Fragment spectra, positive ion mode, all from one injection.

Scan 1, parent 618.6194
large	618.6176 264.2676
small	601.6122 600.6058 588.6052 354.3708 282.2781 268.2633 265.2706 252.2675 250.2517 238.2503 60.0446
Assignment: The ion is C41H80NO2+. Class: Sphingolipids. Estimated probability 1.00.

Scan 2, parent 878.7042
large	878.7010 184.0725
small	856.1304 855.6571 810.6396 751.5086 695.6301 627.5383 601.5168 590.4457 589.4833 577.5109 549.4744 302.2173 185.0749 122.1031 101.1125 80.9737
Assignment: Level 3: PC O-44:5 | C52H96NO7P | [M+H]+.

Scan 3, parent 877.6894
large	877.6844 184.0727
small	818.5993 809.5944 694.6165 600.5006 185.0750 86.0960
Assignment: Unassigned.

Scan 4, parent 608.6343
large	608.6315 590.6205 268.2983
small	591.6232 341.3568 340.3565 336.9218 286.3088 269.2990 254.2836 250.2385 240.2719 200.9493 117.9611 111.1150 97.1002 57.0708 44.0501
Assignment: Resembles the [M+H]+ spectrum of Cer 40:0;O2 (m/z 624.6289); the precursor differs by -O. 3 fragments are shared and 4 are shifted. That gives C40H81NO2 ([M+H]+). The link is tentative. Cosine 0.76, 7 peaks.

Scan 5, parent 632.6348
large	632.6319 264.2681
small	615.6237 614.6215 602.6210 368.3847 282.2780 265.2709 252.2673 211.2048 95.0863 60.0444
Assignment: The ion is C42H82NO2+. Class: Sphingolipids. Estimated probability 1.00.

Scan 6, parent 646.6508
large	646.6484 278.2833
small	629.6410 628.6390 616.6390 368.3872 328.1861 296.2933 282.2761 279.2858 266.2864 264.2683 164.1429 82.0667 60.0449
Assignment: The ion is C43H84NO2+. Class: Sphingolipids. Estimated probability 0.99.

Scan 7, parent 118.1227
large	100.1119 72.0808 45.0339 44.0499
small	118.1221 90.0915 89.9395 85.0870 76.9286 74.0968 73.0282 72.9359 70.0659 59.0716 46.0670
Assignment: C6H15NO, seen as [M+H]+. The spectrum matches N,N-Diethylethanolamine, CCN(CC)CCO (MSI level 2). Class: Organic nitrogen compounds > Organonitrogen compounds. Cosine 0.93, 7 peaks.

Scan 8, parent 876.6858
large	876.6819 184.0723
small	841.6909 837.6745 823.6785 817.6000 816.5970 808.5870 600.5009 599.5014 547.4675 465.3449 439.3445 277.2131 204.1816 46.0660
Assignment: ether phosphatidylcholine; PC O-44:6; C52H94NO7P; [M+H]+.

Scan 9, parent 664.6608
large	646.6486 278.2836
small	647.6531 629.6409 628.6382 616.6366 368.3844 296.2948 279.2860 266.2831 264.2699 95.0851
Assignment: Likely formula C43H85NO3 ([M+H]+, ion C43H86NO3+). Class: Sphingolipids. Estimated probability 0.98.

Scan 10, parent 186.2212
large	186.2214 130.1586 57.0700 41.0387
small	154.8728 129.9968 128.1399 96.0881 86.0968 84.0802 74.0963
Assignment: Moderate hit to Tributylamine, C(CCC)N(CCCC)CCCC; C12H27N as [M+H]+. The formula is firmer than the structure. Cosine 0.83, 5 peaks.

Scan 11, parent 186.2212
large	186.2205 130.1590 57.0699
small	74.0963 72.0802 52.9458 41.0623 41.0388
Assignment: The ion is C12H28N+. Class: Organonitrogen compounds. Estimated probability 1.00.

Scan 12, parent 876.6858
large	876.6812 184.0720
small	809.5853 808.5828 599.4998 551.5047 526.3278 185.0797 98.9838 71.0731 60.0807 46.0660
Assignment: Level 3: PC O-44:6 | C52H94NO7P | [M+H]+.

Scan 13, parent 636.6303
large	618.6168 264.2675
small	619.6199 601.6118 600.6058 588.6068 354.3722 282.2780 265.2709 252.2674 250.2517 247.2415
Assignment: [M+H]+ of Cer 18:1;O2/23:0, C41H81NO3 (rule-based lipid annotation). Double-bond positions are not determined.

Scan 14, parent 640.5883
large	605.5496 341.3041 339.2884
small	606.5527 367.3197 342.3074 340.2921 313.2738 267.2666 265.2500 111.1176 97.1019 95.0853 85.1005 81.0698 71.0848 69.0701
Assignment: Head-group and chain ions give diacylglycerol: DG 18:0_18:1, C39H74O5, [M+NH4]+.

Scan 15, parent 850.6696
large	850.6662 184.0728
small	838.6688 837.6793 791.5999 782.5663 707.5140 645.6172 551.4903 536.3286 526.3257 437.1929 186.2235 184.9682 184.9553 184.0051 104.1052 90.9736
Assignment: [M+H]+ of PC O-42:5, C50H92NO7P (rule-based lipid annotation).

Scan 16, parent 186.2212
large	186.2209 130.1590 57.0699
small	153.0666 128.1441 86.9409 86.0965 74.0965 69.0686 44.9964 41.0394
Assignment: The ion is C12H28N+. Class: Organonitrogen compounds. Estimated probability 1.00.

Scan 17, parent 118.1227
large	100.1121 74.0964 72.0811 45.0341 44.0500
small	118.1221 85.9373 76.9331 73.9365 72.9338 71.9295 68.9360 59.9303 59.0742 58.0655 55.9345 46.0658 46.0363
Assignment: Level 2: N,N-Diethylethanolamine | C6H15NO | [M+H]+ | C(CO)N(CC)CC. Compound class: Organic nitrogen compounds / Organonitrogen compounds. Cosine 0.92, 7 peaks.

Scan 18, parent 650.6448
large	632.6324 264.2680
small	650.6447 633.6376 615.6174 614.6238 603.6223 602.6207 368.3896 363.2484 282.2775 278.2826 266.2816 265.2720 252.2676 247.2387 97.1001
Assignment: Fragments are those of a ceramide. Mass fits Cer 18:1;O2/24:0, C42H83NO3, as [M+H]+.

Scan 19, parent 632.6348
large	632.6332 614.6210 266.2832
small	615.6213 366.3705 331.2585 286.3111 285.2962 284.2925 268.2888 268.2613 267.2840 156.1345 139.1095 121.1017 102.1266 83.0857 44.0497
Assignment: The ion is C42H82NO2+. Estimated probability 1.00.
Candidates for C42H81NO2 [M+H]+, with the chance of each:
- N-[(E,2S,3R)-3-hydroxyoctadec-4-en-2-yl]tetracos-15-enamide, CCCCCCCCC=CCCCCCCCCCCCCCC(=O)NC(C)C(O)C=CCCCCCCCCCCCCC 16%
- other 84%

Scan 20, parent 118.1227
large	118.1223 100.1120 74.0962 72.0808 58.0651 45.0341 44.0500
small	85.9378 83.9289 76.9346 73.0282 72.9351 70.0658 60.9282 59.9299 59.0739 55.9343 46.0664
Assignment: N,N-Diethylethanolamine, C6H15NO, [M+H]+, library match (level 2). SMILES CCN(CC)CCO. Compound class: Organonitrogen compounds. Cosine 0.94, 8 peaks.

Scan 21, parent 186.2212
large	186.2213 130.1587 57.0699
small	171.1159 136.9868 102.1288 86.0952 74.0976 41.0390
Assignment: The ion is C12H28N+. Class: Organonitrogen compounds. Estimated probability 1.00.

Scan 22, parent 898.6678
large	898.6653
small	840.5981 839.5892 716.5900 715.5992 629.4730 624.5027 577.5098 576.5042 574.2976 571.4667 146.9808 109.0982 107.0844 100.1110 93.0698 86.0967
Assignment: Likely formula C52H94NO7P ([M+Na]+, ion C52H94NNaO7P+). Class: Glycerophospholipids. Estimated probability 0.93.

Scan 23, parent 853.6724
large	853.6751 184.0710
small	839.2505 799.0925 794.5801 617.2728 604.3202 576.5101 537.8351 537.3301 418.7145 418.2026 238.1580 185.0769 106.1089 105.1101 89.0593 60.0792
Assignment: No annotation.

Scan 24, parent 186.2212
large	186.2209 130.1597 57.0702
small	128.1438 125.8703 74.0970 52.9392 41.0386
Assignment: The ion is C12H28N+. Class: Organonitrogen compounds. Estimated probability 1.00.

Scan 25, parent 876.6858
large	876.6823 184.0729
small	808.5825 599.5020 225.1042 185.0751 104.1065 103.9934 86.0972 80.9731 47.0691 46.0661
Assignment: [M+H]+ of PC O-44:6, C52H94NO7P (rule-based lipid annotation).

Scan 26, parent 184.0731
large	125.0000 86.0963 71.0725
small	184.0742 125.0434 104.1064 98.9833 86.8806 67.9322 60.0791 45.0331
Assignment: The ion is C5H15NO4P+. Estimated probability 1.00.

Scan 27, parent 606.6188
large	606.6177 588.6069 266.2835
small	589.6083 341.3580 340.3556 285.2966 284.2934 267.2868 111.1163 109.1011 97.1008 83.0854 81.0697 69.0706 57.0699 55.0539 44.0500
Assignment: The ion is C40H80NO2+. Class: Sphingolipids. Estimated probability 1.00.

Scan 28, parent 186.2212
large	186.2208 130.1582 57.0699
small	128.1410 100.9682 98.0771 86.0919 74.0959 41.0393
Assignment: The ion is C12H28N+. Class: Organonitrogen compounds. Estimated probability 1.00.

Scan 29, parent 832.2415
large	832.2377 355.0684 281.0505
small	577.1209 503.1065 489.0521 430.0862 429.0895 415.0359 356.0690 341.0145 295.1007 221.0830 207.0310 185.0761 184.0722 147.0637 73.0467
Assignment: No annotation.

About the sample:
Source: Homo sapiens
Acquired on: 6545 Q-TOF LC/MS
Study: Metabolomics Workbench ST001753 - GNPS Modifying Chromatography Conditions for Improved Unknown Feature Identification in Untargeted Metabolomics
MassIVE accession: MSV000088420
